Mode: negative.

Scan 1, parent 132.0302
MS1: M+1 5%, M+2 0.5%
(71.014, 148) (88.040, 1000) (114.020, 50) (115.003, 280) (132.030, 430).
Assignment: The ion is C4H6NO4-. Likely class: Carboxylic acids and derivatives. (p = 1.00). Observed at 46 s. Energy setting: 30.
Fragment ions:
- 71.014: C3H3O2- loss of CH3NO2
- 88.040: C3H6NO2- loss of CO2
- 114.020: C4H4NO3- loss of H2O
- 115.003: C4H3O4- loss of NH3
- 132.030: C4H6NO4- precursor

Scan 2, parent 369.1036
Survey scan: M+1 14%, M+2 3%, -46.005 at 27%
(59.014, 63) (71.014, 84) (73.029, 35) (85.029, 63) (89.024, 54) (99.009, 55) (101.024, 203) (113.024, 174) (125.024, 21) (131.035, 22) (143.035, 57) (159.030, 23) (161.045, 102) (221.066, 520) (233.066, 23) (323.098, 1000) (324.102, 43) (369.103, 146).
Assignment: The ion is C13H21O12-. (p = 1.00). Observed at 50 s. Energy setting: 30.
Fragment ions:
- 59.014: C2H3O2-
- 71.014: C3H3O2-
- 85.029: C4H5O2-
- 89.024: C3H5O3-
- 99.009: C4H3O3-
- 101.024: C4H5O3-
- 113.024: C5H5O3-
- 143.035: C6H7O4-
- 161.045: C6H9O5-
- 221.066: C8H13O7-
- 323.098: C12H19O10- loss of CH2O2
- 369.103: C13H21O12- precursor

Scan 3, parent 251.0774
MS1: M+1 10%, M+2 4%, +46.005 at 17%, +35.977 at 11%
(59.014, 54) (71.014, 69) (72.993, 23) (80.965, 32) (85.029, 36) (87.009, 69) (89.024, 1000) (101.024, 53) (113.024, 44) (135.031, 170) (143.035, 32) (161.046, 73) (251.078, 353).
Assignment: Likely formula C9H16O8 ([M-H]-, ion C9H15O8-). (p = 0.91). Observed at 56 s. Energy setting: 30.
Fragment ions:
- 59.014: C2H3O2-
- 71.014: C3H3O2-
- 87.009: C3H3O3-
- 89.024: C3H5O3-
- 101.024: C4H5O3-
- 113.024: C5H5O3-
- 161.046: C6H9O5- loss of C3H6O3
- 251.078: C9H15O8- precursor

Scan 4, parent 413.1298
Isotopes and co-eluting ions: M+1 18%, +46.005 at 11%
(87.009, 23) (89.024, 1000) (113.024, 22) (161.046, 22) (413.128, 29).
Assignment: The ion is C15H25O13-. Likely class: Organooxygen compounds. (p = 1.00). Observed at 54 s. Energy setting: 30.
Fragment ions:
- 89.024: C3H5O3-
- 413.128: C15H25O13- precursor

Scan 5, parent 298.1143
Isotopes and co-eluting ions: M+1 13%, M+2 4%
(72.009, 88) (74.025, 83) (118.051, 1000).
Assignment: The ion is C10H20NO9-. (p = 0.99). Observed at 47 s. Energy setting: 30.
Fragment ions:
- 72.009: C2H2NO2-
- 74.025: C2H4NO2-
- 118.051: C4H8NO3-

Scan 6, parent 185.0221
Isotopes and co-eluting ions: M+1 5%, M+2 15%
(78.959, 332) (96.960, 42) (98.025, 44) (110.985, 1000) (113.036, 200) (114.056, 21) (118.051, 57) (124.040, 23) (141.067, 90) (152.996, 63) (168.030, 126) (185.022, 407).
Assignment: The ion is C4H10O6P-. Likely class: Organic phosphoric acids and derivatives. (p = 0.99). Observed at 49 s. Energy setting: 30.
Fragment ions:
- 78.959: O3P-
- 110.985: CH4O4P- loss of C3H6O2
- 152.996: C3H6O5P- loss of CH4O
- 185.022: C4H10O6P- precursor

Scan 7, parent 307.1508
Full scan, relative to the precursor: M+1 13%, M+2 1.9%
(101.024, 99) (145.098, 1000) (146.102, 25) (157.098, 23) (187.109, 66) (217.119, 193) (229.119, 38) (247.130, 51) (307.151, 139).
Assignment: The ion is C12H23N2O7-. Likely class: Carboxylic acids and derivatives. (p = 1.00). Observed at 43 s. Energy setting: 30.
Fragment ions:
- 101.024: C4H5O3-
- 145.098: C6H13N2O2-
- 187.109: C8H15N2O3-
- 217.119: C9H17N2O4- loss of C3H6O3
- 247.130: C10H19N2O5- loss of C2H4O2
- 307.151: C12H23N2O7- precursor

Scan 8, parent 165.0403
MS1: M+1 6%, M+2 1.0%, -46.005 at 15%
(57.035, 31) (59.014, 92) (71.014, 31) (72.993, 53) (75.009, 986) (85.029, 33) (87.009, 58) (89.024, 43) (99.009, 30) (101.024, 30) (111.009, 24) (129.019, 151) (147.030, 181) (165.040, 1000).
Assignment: The ion is C5H9O6-. Likely class: Organooxygen compounds. (p = 1.00). Observed at 48 s. Energy setting: 30.
Fragment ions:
- 59.014: C2H3O2-
- 72.993: C2HO3- loss of C3H8O3
- 75.009: C2H3O3- loss of C3H6O3
- 87.009: C3H3O3- loss of C2H6O3
- 89.024: C3H5O3- loss of C2H4O3
- 129.019: C5H5O4- loss of 2 H2O
- 147.030: C5H7O5- loss of H2O
- 165.040: C5H9O6- precursor

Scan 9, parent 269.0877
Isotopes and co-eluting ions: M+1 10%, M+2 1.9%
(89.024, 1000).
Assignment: The ion is C9H17O9-. (p = 0.99). Observed at 53 s. Energy setting: 30.
Fragment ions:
- 89.024: C3H5O3-

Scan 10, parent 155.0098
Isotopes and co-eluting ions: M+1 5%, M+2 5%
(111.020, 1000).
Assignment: Likely formula C5H4N2O4 ([M-H]-, ion C5H3N2O4-). (p = 0.99). Observed at 52 s. Energy setting: 30.
Possible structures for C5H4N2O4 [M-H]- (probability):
- Orotic acid, O=C(O)c1cc(O)nc(O)n1, p=0.36
- something else, p=0.64
Fragment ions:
- 111.020: C4H3N2O2- loss of CO2

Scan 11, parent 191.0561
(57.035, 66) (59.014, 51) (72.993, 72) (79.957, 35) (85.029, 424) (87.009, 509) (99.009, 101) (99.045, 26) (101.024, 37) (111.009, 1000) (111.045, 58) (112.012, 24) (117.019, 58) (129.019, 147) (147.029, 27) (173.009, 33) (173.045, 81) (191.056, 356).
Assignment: The ion is C7H11O6-. Likely class: Organooxygen compounds. (p = 1.00). Observed at 51 s. Energy setting: 30.
Fragment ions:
- 57.035: C3H5O-
- 59.014: C2H3O2-
- 72.993: C2HO3-
- 85.029: C4H5O2-
- 87.009: C3H3O3-
- 99.009: C4H3O3- loss of C3H8O3
- 111.009: C5H3O3- loss of C2H8O3
- 111.045: C6H7O2- loss of CH4O4
- 117.019: C4H5O4- loss of C3H6O2
- 129.019: C5H5O4- loss of C2H6O2
- 173.045: C7H9O5- loss of H2O
- 191.056: C7H11O6- precursor

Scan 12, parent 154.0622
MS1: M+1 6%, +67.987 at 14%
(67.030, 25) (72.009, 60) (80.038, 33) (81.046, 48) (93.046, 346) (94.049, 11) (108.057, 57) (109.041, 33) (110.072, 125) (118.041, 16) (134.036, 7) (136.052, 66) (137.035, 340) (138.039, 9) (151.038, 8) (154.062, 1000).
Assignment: Neutral formula C6H9N3O2 ([M-H]-); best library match histidine, SMILES NC(Cc1cnc[nH]1)C(=O)O. Belongs to Organic acids and derivatives / Carboxylic acids and derivatives. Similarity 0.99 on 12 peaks. Observed at 43 s. Energy setting: 30.
Fragment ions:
- 67.030: C3H3N2- loss of C3H5NO2
- 72.009: C2H2NO2- loss of C4H6N2
- 81.046: C4H5N2- (*Cc1cnc[nH]1)
- 93.046: C5H5N2- loss of CH3NO2
- 108.057: C5H6N3- loss of CH2O2
- 109.041: C5H5N2O- loss of CH3NO
- 110.072: C5H8N3- loss of CO2
- 118.041: C6H4N3- loss of 2 H2O
- 136.052: C6H6N3O- loss of H2O
- 137.035: C6H5N2O2- loss of NH3
- 154.062: C6H8N3O2- precursor

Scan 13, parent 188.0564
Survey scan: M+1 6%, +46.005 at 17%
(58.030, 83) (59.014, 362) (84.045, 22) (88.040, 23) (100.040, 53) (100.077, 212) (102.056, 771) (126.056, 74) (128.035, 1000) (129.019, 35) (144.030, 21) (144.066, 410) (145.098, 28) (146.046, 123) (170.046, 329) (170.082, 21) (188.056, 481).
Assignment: [M-H]-, C7H11NO5, CC(=O)NC(CCC(=O)O)C(=O)O, N-acetyl-dl-glutamic acid [level 2]. Belongs to Organic acids and derivatives > Carboxylic acids and derivatives. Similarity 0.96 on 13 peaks. Observed at 52 s. Energy setting: 30.
Fragment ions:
- 58.030: C2H4NO-
- 59.014: C2H3O2- acetate or sugar cross-ring ion
- 84.045: C4H6NO-
- 100.040: C4H6NO2- loss of C3H4O3
- 100.077: C5H10NO- loss of C2O4
- 102.056: C4H8NO2- loss of C3H2O3
- 126.056: C6H8NO2- loss of CH2O3
- 128.035: C5H6NO3- (*CC(NC(C)=O)C(=O)O)
- 144.066: C6H10NO3- loss of CO2
- 146.046: C5H8NO4- loss of C2H2O
- 170.046: C7H8NO4- loss of H2O
- 188.056: C7H10NO5- precursor

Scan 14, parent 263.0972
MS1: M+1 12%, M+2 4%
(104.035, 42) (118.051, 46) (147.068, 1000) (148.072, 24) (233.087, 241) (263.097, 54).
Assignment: Likely formula C12H16N4OS ([M-H]-, ion C12H15N4OS-). (p = 0.97). Observed at 46 s. Energy setting: 30.
Fragment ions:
- 147.068: C7H7N4-
- 233.087: C11H13N4S- loss of CH2O
- 263.097: C12H15N4OS- precursor

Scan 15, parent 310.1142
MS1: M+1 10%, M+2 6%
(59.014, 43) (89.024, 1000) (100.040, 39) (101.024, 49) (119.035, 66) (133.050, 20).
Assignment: Ion formula probably C11H20NO9-. (p = 0.70). Observed at 54 s. Energy setting: 30.
Fragment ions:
- 59.014: C2H3O2-
- 89.024: C3H5O3-
- 101.024: C4H5O3-
- 119.035: C4H7O4-

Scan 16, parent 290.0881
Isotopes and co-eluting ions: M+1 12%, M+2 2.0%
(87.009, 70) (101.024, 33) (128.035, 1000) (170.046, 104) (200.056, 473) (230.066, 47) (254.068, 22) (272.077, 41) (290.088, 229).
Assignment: Likely formula C11H17NO8 ([M-H]-, ion C11H16NO8-). (p = 0.99). Observed at 52 s. Energy setting: 30.
Possible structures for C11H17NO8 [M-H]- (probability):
- N-Fructosyl pyroglutamate, O=C(O)C1CCC(=O)N1CC1(O)OC(CO)C(O)C1O, p=0.30
- O=C(O)C1CCC(=O)N1CC1(O)OCC(O)C(O)C1O, p=0.17
- O=C(CN1C(=O)CCC1C(=O)O)C(O)C(O)C(O)CO, p=0.05
- something else, p=0.48
Fragment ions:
- 87.009: C3H3O3-
- 128.035: C5H6NO3-
- 170.046: C7H8NO4-
- 200.056: C8H10NO5- loss of C3H6O3
- 230.066: C9H12NO6- loss of C2H4O2
- 272.077: C11H14NO7- loss of H2O
- 290.088: C11H16NO8- precursor

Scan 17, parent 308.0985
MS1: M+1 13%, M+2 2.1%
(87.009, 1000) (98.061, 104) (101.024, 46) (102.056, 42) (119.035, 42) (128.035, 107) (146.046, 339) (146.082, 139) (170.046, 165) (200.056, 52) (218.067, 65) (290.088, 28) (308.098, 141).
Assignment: Formula C11H19NO9, ion [M-H]-. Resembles N-acetylneuraminate (O1C(C(O)C(O)CO)C(NC(C)=O)C(O)CC1(O)C(=O)O) but not peak for peak; possibly an isomer. The spectrum does not separate it from Aceneuramic acid (CC(=O)NC(C(O)CC(=O)C(=O)O)C(O)C(O)C(O)CO). Class: Organic oxygen compounds > Organooxygen compounds. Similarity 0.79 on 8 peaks. Observed at 49 s. Energy setting: 30.
Fragment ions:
- 87.009: C3H3O3-
- 98.061: C5H8NO-
- 101.024: C4H5O3-
- 119.035: C4H7O4-
- 170.046: C7H8NO4-
- 308.098: C11H18NO9- precursor

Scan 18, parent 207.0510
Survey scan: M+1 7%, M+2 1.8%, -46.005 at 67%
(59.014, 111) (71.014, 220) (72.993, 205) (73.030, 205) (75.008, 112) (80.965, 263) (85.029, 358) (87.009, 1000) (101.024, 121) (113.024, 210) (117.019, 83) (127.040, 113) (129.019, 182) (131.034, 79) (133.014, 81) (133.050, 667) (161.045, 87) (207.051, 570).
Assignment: The ion is C7H11O7-. (p = 1.00). Observed at 52 s. Energy setting: 30.
Fragment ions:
- 59.014: C2H3O2-
- 71.014: C3H3O2-
- 72.993: C2HO3-
- 73.030: C3H5O2-
- 75.008: C2H3O3-
- 85.029: C4H5O2-
- 87.009: C3H3O3-
- 101.024: C4H5O3-
- 113.024: C5H5O3- loss of C2H6O4
- 117.019: C4H5O4- loss of C3H6O3
- 127.040: C6H7O3- loss of CH4O4
- 129.019: C5H5O4- loss of C2H6O3
- 131.034: C5H7O4- loss of C2H4O3
- 133.014: C4H5O5- loss of C3H6O2
- 133.050: C5H9O4- loss of C2H2O3
- 161.045: C6H9O5- loss of CH2O2
- 207.051: C7H11O7- precursor

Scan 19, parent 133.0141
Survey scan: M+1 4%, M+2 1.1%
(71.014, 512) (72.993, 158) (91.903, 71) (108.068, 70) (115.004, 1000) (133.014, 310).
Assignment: The ion is C4H5O5-. (p = 1.00). Observed at 51 s. Energy setting: 30.
Fragment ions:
- 71.014: C3H3O2- loss of CH2O3
- 72.993: C2HO3- loss of C2H4O2
- 115.004: C4H3O4- loss of H2O
- 133.014: C4H5O5- precursor

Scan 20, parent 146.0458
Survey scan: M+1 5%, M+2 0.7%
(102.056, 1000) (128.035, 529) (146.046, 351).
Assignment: The ion is C5H8NO4-. (p = 1.00). Observed at 47 s. Energy setting: 30.
Fragment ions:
- 102.056: C4H8NO2- loss of CO2
- 128.035: C5H6NO3- loss of H2O
- 146.046: C5H8NO4- precursor

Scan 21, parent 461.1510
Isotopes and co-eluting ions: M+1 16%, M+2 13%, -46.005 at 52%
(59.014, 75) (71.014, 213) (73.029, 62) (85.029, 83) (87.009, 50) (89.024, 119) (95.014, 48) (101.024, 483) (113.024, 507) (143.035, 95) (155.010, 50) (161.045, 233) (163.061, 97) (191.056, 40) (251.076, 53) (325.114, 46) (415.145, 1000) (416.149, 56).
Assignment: The ion is C16H29O15-. Likely class: Glycerolipids. (p = 0.99). Observed at 51 s. Energy setting: 30.
Fragment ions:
- 59.014: C2H3O2-
- 71.014: C3H3O2-
- 73.029: C3H5O2-
- 85.029: C4H5O2-
- 87.009: C3H3O3-
- 89.024: C3H5O3-
- 95.014: C5H3O2-
- 101.024: C4H5O3-
- 113.024: C5H5O3-
- 143.035: C6H7O4-
- 161.045: C6H9O5-
- 163.061: C6H11O5-
- 251.076: C9H15O8-
- 325.114: C12H21O10-
- 415.145: C15H27O13- loss of CH2O2

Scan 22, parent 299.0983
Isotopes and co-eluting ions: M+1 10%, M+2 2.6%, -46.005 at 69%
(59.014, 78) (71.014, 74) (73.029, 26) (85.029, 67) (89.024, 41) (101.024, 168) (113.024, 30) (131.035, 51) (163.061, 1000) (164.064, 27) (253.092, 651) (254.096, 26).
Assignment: The ion is C10H19O10-. (p = 1.00). Observed at 50 s. Energy setting: 30.
Fragment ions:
- 59.014: C2H3O2-
- 71.014: C3H3O2-
- 85.029: C4H5O2-
- 89.024: C3H5O3-
- 101.024: C4H5O3-
- 131.035: C5H7O4-
- 163.061: C6H11O5-
- 253.092: C9H17O8- loss of CH2O2

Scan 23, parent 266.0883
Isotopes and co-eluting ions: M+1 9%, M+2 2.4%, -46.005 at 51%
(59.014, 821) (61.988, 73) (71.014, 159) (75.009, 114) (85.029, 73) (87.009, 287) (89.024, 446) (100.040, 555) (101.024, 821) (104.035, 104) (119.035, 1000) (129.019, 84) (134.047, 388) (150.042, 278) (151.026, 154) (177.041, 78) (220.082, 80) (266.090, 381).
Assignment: C8H15NO6, [M+HCOO]-: N-acetylglucosamine or an isomer (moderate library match). CC(=O)NC1C(O)OC(CO)C(O)C1O The spectrum does not separate it from N-Acetyl-D-Mannosamine (CC(O)=NC(C=O)C(O)C(O)C(O)CO). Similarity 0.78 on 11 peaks. Observed at 50 s. Energy setting: 30.
Fragment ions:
- 59.014: C2H3O2-
- 71.014: C3H3O2-
- 89.024: C3H5O3-
- 100.040: C4H6NO2-
- 101.024: C4H5O3-
- 119.035: C4H7O4-
- 266.090: C9H16NO8- precursor

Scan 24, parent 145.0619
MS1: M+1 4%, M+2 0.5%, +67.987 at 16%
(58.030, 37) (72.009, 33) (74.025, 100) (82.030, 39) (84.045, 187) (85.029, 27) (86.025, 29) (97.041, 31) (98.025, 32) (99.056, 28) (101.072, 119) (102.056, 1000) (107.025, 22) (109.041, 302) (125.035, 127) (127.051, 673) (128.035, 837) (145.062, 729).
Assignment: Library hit: Glutamine; C5H10N2O3; [M-H]-; NC(=O)CCC(N)C(=O)O. Compound class: Organic acids and derivatives > Carboxylic acids and derivatives. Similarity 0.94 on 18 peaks. Observed at 46 s. Energy setting: 30.
Fragment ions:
- 58.030: C2H4NO- loss of C3H5NO2
- 72.009: C2H2NO2- loss of C3H7NO
- 74.025: C2H4NO2- glycinate
- 82.030: C4H4NO- loss of CH5NO2
- 84.045: C4H6NO- loss of CH3NO2
- 85.029: C4H5O2- loss of CH4N2O
- 86.025: C3H4NO2- loss of C2H5NO
- 97.041: C4H5N2O- loss of CH4O2
- 98.025: C4H4NO2- loss of CH5NO
- 99.056: C4H7N2O- loss of CH2O2
- 101.072: C4H9N2O- loss of CO2
- 102.056: C4H8NO2- loss of HNCO
- 109.041: C5H5N2O- loss of 2 H2O
- 127.051: C5H7N2O2- loss of H2O
- 128.035: C5H6NO3- loss of NH3
- 145.062: C5H9N2O3- precursor

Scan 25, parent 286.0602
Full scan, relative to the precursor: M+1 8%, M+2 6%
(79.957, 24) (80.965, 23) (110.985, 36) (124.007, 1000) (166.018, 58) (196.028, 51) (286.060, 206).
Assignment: Likely formula C8H17NO8S ([M-H]-, ion C8H16NO8S-). (p = 0.99). Observed at 48 s. Energy setting: 30.
Fragment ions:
- 124.007: C2H6NO3S-
- 166.018: C4H8NO4S-
- 196.028: C5H10NO5S- loss of C3H6O3
- 286.060: C8H16NO8S- precursor

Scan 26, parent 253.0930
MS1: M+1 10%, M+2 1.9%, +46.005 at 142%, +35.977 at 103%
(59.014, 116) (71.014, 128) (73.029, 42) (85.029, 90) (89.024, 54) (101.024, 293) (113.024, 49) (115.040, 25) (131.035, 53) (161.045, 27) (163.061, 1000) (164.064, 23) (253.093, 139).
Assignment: The ion is C9H17O8-. (p = 0.99). Observed at 50 s. Energy setting: 30.
Possible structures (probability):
- 6-ethenoxyhexane-1,2,3,4,5-pentol, C=COCC(O)C(O)C(O)C(O)CO as [M+HCOO]-, p=0.30
- 1-(2,3-dihydroxypropoxy)-3,4,5,6-tetrahydroxyhexan-2-one, O=C(COCC(O)CO)C(O)C(O)C(O)CO as [M-H]-, p=0.05
- monogalactosylglycerol, OCC1OC(C(O)(CO)CO)C(O)C(O)C1O as [M-H]-, p=0.04
- something else, p=0.61
Fragment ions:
- 59.014: C2H3O2-
- 71.014: C3H3O2-
- 73.029: C3H5O2-
- 85.029: C4H5O2-
- 89.024: C3H5O3-
- 101.024: C4H5O3-
- 113.024: C5H5O3-
- 131.035: C5H7O4-
- 163.061: C6H11O5- loss of C3H6O3
- 253.093: C9H17O8- precursor

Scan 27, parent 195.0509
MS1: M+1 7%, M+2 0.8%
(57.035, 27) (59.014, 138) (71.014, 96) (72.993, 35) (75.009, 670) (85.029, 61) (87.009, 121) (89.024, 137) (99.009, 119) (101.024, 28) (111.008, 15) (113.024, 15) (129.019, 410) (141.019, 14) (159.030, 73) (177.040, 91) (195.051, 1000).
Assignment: Tentative: Gluconic acid (C6H12O7, [M-H]-), O=C(O)C(O)C(O)C(O)C(O)CO, or a close isomer. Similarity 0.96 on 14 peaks. Observed at 48 s. Energy setting: 30.
Fragment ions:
- 57.035: C3H5O-
- 59.014: C2H3O2-
- 71.014: C3H3O2-
- 72.993: C2HO3-
- 75.009: C2H3O3-
- 85.029: C4H5O2-
- 87.009: C3H3O3-
- 89.024: C3H5O3-
- 99.009: C4H3O3- loss of C2H8O4
- 101.024: C4H5O3- loss of C2H6O4
- 129.019: C5H5O4- loss of CH6O3
- 159.030: C6H7O5- loss of 2 H2O
- 177.040: C6H9O6- loss of H2O
- 195.051: C6H11O7- precursor

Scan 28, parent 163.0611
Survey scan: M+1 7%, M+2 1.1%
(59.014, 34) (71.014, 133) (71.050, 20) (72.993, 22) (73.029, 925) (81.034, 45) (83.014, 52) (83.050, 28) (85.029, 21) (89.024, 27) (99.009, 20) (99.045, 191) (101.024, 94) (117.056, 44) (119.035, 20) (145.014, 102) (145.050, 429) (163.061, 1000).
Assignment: The ion is C6H11O5-. (p = 1.00). Observed at 52 s. Energy setting: 30.
Fragment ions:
- 71.014: C3H3O2- loss of C3H8O3
- 73.029: C3H5O2- loss of C3H6O3
- 81.034: C5H5O- loss of CH6O4
- 83.014: C4H3O2- loss of C2H8O3
- 99.045: C5H7O2- loss of CH2O2 + H2O
- 101.024: C4H5O3- loss of C2H6O2
- 117.056: C5H9O3- loss of CH2O2
- 145.050: C6H9O4- loss of H2O
- 163.061: C6H11O5- precursor

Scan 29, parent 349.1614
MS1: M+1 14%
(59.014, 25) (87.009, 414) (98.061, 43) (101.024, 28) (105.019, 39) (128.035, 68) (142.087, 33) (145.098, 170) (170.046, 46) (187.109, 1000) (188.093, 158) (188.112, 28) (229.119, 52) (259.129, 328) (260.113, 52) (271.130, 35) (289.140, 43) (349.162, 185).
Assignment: The ion is C14H25N2O8-. (p = 0.99). Observed at 51 s. Energy setting: 30.
Fragment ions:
- 87.009: C3H3O3-
- 98.061: C5H8NO-
- 128.035: C5H6NO3-
- 145.098: C6H13N2O2-
- 170.046: C7H8NO4-
- 187.109: C8H15N2O3-
- 188.093: C8H14NO4-
- 229.119: C10H17N2O4-
- 259.129: C11H19N2O5- loss of C3H6O3
- 260.113: C11H18NO6- loss of C3H7NO2
- 289.140: C12H21N2O6- loss of C2H4O2
- 349.162: C14H25N2O8- precursor

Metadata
Mass spectrometer: Thermo Scientific Q Exactive Plus
MassIVE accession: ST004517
